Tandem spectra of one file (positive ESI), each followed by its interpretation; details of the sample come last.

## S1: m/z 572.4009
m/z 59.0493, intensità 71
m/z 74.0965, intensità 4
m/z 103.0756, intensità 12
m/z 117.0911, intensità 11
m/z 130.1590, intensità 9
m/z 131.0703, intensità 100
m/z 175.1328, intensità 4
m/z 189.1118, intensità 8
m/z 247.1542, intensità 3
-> Ion C27H58NO11+, likely [M+NH4]+ of C27H54O11; structure open. Confidence 0.98. RT 367 s.
Candidates for C27H54O11 [M+NH4]+, with the chance of each: CC(O)COC(C)COC(C)COC(C)COC(C)COC(C)COC(C)COC(C)COC(C)C(=O)O (in silico): 0.10; CC(O)COC(C)COC(C)COC(C)C(=O)OC(C)COC(C)COC(C)COC(C)COC(C)CO: 0.08; CC(O)COC(C)COC(C)COC(C)COC(C)COC(C)COC(C)COC(C)COCCC(=O)O: 0.07; not listed: 0.75
Annotated peaks: m/z 59.0493 C3H7O+; m/z 103.0756 C5H11O2+; m/z 117.0911 C6H13O2+; m/z 131.0703 C6H11O3+; m/z 189.1118 C9H17O4+

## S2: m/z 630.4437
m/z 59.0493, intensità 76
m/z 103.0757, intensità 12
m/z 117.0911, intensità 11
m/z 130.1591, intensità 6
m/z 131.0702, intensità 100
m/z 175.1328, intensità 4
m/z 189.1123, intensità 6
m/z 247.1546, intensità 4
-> Ion C30H64NO12+, likely [M+NH4]+ of C30H60O12; structure open. Confidence 0.95. RT 391 s.
Candidates for C30H60O12 [M+NH4]+, with the chance of each: CC(O)COC(C)COC(C)COC(C)COC(C)COC(C)COC(C)COC(C)COC(C)COC(C)C(=O)O (in silico): 0.11; CC(O)COC(C)COC(C)COC(C)COC(C)COC(C)COC(C)COC(C)COC(C)COCCC(=O)O: 0.04; not listed: 0.85
Annotated peaks: m/z 59.0493 C3H7O+; m/z 103.0757 C5H11O2+; m/z 117.0911 C6H13O2+; m/z 131.0702 C6H11O3+; m/z 189.1123 C9H17O4+; m/z 247.1546 C12H23O5+

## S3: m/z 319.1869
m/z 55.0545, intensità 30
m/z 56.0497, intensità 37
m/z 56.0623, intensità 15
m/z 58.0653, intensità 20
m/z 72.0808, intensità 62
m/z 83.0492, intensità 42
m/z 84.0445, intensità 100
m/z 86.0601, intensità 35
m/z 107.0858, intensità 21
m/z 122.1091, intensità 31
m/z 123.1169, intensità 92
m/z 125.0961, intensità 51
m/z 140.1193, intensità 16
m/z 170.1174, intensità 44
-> Formula C14H26N2O6 ([M+H]+), rings plus double bonds: 3. No structure assigned. RT 423 s.
Annotated peaks: m/z 55.0545 C4H7+; m/z 56.0497 C3H6N+; m/z 58.0653 C3H8N+; m/z 72.0808 C4H10N+; m/z 83.0492 C5H7O+; m/z 84.0445 C4H6NO+; m/z 86.0601 C4H8NO+; m/z 107.0858 C8H11+; m/z 123.1169 C9H15+; m/z 125.0961 C8H13O+; m/z 170.1174 C9H16NO2+

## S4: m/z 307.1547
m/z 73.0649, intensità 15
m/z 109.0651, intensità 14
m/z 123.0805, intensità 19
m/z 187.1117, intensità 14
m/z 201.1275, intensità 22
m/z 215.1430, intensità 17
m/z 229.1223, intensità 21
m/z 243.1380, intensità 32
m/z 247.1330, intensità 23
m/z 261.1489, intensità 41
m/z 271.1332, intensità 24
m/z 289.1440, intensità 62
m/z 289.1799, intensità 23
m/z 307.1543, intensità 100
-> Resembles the [M+H-H2O]+ spectrum of artemisinin (CC1CCC2C(C)C(=O)OC3OC4(C)CCC1C32OO4, m/z 265.1434); the precursor differs by +C2H2O. That gives C17H23O5+. The scaffold is a hypothesis. RT 281 s.
Annotated peaks: m/z 109.0651 C7H9O+; m/z 123.0805 C8H11O+; m/z 187.1117 C13H15O+; m/z 201.1275 C14H17O+; m/z 215.1430 C15H19O+ (loss of C2H4O4); m/z 229.1223 C15H17O2+ (loss of C2H6O3); m/z 243.1380 C16H19O2+ (loss of CH2O2 + H2O); m/z 247.1330 C15H19O3+ (loss of C2H4O2); m/z 261.1489 C16H21O3+ (loss of CH2O2); m/z 271.1332 C17H19O3+ (loss of 2 H2O); m/z 289.1440 C17H21O4+ (loss of H2O); m/z 307.1543 C17H23O5+ (precursor)

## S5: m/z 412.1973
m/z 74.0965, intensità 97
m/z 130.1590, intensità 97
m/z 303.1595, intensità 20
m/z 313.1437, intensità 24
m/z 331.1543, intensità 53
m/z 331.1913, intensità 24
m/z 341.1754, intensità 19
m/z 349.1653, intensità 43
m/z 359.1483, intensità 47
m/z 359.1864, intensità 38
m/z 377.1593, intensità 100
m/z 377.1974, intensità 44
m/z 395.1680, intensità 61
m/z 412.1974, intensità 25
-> Ion formula C20H30NO8+; adduct and structure open. Confidence 0.97. RT 283 s.
Annotated peaks: m/z 303.1595 C18H23O4+; m/z 313.1437 C19H21O4+ (loss of CH9NO4); m/z 331.1543 C19H23O5+ (loss of CH7NO3); m/z 349.1653 C19H25O6+ (loss of CH5NO2); m/z 359.1483 C20H23O6+ (loss of 2 H2O + NH3); m/z 377.1593 C20H25O7+ (loss of H2O + NH3); m/z 412.1974 C20H30NO8+ (precursor)

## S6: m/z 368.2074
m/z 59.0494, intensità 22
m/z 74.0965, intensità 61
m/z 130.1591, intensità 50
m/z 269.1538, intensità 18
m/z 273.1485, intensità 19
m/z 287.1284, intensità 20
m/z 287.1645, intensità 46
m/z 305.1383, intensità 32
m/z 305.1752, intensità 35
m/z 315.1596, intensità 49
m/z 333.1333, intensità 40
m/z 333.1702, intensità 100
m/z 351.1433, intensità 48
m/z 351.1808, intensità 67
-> Ion formula C19H30NO6+; adduct and structure open. Confidence 1.00. RT 293 s.
Annotated peaks: m/z 59.0494 C3H7O+; m/z 269.1538 C18H21O2+ (loss of CH9NO4); m/z 273.1485 C17H21O3+ (loss of C2H9NO3); m/z 287.1284 C17H19O4+ (loss of C2H11NO2); m/z 287.1645 C18H23O3+ (loss of CH7NO3); m/z 305.1383 C17H21O5+ (loss of C2H9NO); m/z 305.1752 C18H25O4+ (loss of CH5NO2); m/z 315.1596 C19H23O4+ (loss of 2 H2O + NH3); m/z 333.1702 C19H25O5+ (loss of H2O + NH3); m/z 351.1808 C19H27O6+ (loss of NH3)

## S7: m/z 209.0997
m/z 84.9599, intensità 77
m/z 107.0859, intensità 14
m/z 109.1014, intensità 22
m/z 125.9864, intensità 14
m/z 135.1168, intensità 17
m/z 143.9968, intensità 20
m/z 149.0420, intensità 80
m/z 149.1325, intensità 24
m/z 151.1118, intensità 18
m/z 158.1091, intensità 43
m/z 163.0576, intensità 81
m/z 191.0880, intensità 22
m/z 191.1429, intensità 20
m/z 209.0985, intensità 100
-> Ion formula C12H17OS+; adduct and structure open. Confidence 1.00. RT 312 s.
Annotated peaks: m/z 107.0859 C8H11+; m/z 109.1014 C8H13+ (loss of C4H4OS); m/z 135.1168 C10H15+ (loss of C2H2OS); m/z 149.0420 C9H9S+ (loss of C3H8O); m/z 149.1325 C11H17+ (loss of COS); m/z 151.1118 C10H15O+ (loss of C2H2S); m/z 158.1091 C12H14+•; m/z 163.0576 C10H11S+ (loss of C2H6O); m/z 209.0985 C12H17OS+ (precursor)

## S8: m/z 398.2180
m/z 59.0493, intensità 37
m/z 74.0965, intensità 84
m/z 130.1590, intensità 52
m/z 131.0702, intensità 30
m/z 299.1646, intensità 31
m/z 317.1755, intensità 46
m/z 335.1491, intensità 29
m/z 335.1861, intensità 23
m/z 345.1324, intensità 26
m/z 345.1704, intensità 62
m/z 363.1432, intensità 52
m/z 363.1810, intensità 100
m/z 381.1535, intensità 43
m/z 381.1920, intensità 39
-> Ion formula C20H32NO7+; adduct and structure open. Confidence 0.99. RT 284 s.
Annotated peaks: m/z 59.0493 C3H7O+; m/z 131.0702 C6H11O3+; m/z 299.1646 C19H23O3+ (loss of CH9NO4); m/z 317.1755 C19H25O4+ (loss of CH7NO3); m/z 335.1491 C18H23O6+ (loss of C2H9NO); m/z 335.1861 C19H27O5+ (loss of CH5NO2); m/z 345.1704 C20H25O5+ (loss of 2 H2O + NH3); m/z 363.1810 C20H27O6+ (loss of H2O + NH3); m/z 381.1920 C20H29O7+ (loss of NH3)

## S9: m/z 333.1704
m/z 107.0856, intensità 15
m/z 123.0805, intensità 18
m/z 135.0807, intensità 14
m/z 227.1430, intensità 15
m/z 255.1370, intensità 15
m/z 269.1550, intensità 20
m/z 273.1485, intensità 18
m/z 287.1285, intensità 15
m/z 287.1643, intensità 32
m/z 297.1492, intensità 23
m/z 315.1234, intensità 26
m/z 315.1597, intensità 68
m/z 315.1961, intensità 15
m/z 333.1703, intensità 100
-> Ion formula C19H25O5+; adduct and structure open. Confidence 1.00. RT 284 s.
Annotated peaks: m/z 107.0856 C8H11+; m/z 123.0805 C8H11O+; m/z 135.0807 C9H11O+; m/z 227.1430 C16H19O+; m/z 255.1370 C17H19O2+ (loss of C2H6O3); m/z 269.1550 C18H21O2+ (loss of CH2O2 + H2O); m/z 273.1485 C17H21O3+ (loss of C2H4O2); m/z 287.1285 C17H19O4+ (loss of C2H6O); m/z 287.1643 C18H23O3+ (loss of CH2O2); m/z 297.1492 C19H21O3+ (loss of 2 H2O); m/z 315.1597 C19H23O4+ (loss of H2O); m/z 333.1703 C19H25O5+ (precursor)

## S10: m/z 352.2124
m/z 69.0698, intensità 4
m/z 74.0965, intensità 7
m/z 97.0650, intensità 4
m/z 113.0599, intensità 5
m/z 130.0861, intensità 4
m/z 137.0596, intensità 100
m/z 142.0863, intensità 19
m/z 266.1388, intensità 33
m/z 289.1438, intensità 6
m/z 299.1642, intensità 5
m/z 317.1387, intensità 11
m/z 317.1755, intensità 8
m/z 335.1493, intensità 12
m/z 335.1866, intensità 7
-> Ion formula C19H30NO5+; adduct and structure open. Confidence 0.99. RT 293 s.
Annotated peaks: m/z 69.0698 C5H9+; m/z 74.0965 C4H12N+; m/z 113.0599 C6H9O2+; m/z 130.0861 C6H12NO2+; m/z 137.0596 C8H9O2+; m/z 142.0863 C7H12NO2+; m/z 266.1388 C14H20NO4+ (loss of C5H10O); m/z 289.1438 C17H21O4+ (loss of C2H9NO); m/z 299.1642 C19H23O3+ (loss of 2 H2O + NH3); m/z 317.1755 C19H25O4+ (loss of H2O + NH3); m/z 335.1866 C19H27O5+ (loss of NH3)

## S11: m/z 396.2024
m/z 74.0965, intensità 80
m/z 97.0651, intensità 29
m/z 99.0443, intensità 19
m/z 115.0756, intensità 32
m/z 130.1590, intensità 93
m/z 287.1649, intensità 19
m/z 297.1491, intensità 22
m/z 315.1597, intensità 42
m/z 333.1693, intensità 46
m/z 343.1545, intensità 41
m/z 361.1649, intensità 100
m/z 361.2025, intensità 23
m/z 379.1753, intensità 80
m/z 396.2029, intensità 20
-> Ion formula C20H30NO7+; adduct and structure open. Confidence 1.00. RT 295 s.
Annotated peaks: m/z 97.0651 C6H9O+; m/z 99.0443 C5H7O2+; m/z 115.0756 C6H11O2+; m/z 287.1649 C18H23O3+; m/z 297.1491 C19H21O3+ (loss of CH9NO4); m/z 315.1597 C19H23O4+ (loss of CH7NO3); m/z 333.1693 C19H25O5+ (loss of CH5NO2); m/z 343.1545 C20H23O5+ (loss of 2 H2O + NH3); m/z 361.1649 C20H25O6+ (loss of H2O + NH3); m/z 379.1753 C20H27O7+ (loss of NH3); m/z 396.2029 C20H30NO7+ (precursor)

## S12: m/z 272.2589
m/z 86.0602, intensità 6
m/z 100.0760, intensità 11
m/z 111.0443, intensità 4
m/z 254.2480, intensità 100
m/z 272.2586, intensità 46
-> Ion C16H34NO2+, likely [M+H]+ of C16H33NO2; structure open. Confidence 0.78. RT 344 s.
Candidates for C16H33NO2 [M+H]+, with the chance of each: CCCCCCCCCCCCN1CCOC(O)C1 (in silico): 0.11; not listed: 0.89
Annotated peaks: m/z 86.0602 C4H8NO+; m/z 100.0760 C5H10NO+; m/z 254.2480 C16H32NO+ (loss of H2O); m/z 272.2586 C16H34NO2+ (precursor)

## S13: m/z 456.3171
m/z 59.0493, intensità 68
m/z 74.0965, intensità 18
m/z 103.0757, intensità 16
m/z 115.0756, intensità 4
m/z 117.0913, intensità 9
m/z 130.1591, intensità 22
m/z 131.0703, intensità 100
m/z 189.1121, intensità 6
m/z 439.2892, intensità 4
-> Ion formula C21H46NO9+; adduct and structure open. Confidence 1.00. RT 318 s.
Annotated peaks: m/z 59.0493 C3H7O+; m/z 103.0757 C5H11O2+; m/z 117.0913 C6H13O2+; m/z 131.0703 C6H11O3+; m/z 189.1121 C9H17O4+; m/z 439.2892 C21H43O9+ (loss of NH3)

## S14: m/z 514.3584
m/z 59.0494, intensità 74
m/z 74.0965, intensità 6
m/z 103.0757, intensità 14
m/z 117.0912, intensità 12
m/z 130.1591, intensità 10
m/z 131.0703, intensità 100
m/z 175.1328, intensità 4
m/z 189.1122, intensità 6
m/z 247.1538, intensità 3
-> Ion C24H52NO10+, likely [M+NH4]+ of C24H48O10; structure open. Confidence 0.97. RT 342 s.
Candidates for C24H48O10 [M+NH4]+, with the chance of each: CC(O)COC(C)COC(C)COC(C)COC(C)COC(C)COC(C)COC(C)C(=O)O (in silico): 0.16; CC(O)COC(C)COC(C)COC(C)C(=O)OC(C)COC(C)COC(C)COC(C)CO: 0.08; CC(O)COC(C)COC(C)COC(C)COC(C)COC(C)COC(C)COCCC(=O)O: 0.04; not listed: 0.72
Annotated peaks: m/z 59.0494 C3H7O+; m/z 103.0757 C5H11O2+; m/z 117.0912 C6H13O2+; m/z 131.0703 C6H11O3+; m/z 175.1328 C9H19O3+; m/z 189.1122 C9H17O4+

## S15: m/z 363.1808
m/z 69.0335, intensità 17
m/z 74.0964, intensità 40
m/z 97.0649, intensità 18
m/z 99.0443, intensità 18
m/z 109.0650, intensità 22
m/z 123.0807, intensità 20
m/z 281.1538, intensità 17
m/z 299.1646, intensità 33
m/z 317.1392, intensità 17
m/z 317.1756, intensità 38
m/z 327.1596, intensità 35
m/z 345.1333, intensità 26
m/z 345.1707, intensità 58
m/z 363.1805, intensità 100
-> Ion formula C20H27O6+; adduct and structure open. Confidence 1.00. RT 278 s.
Annotated peaks: m/z 69.0335 C4H5O+; m/z 97.0649 C6H9O+; m/z 99.0443 C5H7O2+; m/z 109.0650 C7H9O+; m/z 123.0807 C8H11O+; m/z 281.1538 C19H21O2+ (loss of CH6O4); m/z 299.1646 C19H23O3+ (loss of CH2O2 + H2O); m/z 317.1392 C18H21O5+ (loss of C2H6O); m/z 317.1756 C19H25O4+ (loss of CH2O2); m/z 327.1596 C20H23O4+ (loss of 2 H2O); m/z 345.1707 C20H25O5+ (loss of H2O); m/z 363.1805 C20H27O6+ (precursor)

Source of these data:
Species named by the depositors: Cyanobacteria
Acquired on: Q Exactive
Study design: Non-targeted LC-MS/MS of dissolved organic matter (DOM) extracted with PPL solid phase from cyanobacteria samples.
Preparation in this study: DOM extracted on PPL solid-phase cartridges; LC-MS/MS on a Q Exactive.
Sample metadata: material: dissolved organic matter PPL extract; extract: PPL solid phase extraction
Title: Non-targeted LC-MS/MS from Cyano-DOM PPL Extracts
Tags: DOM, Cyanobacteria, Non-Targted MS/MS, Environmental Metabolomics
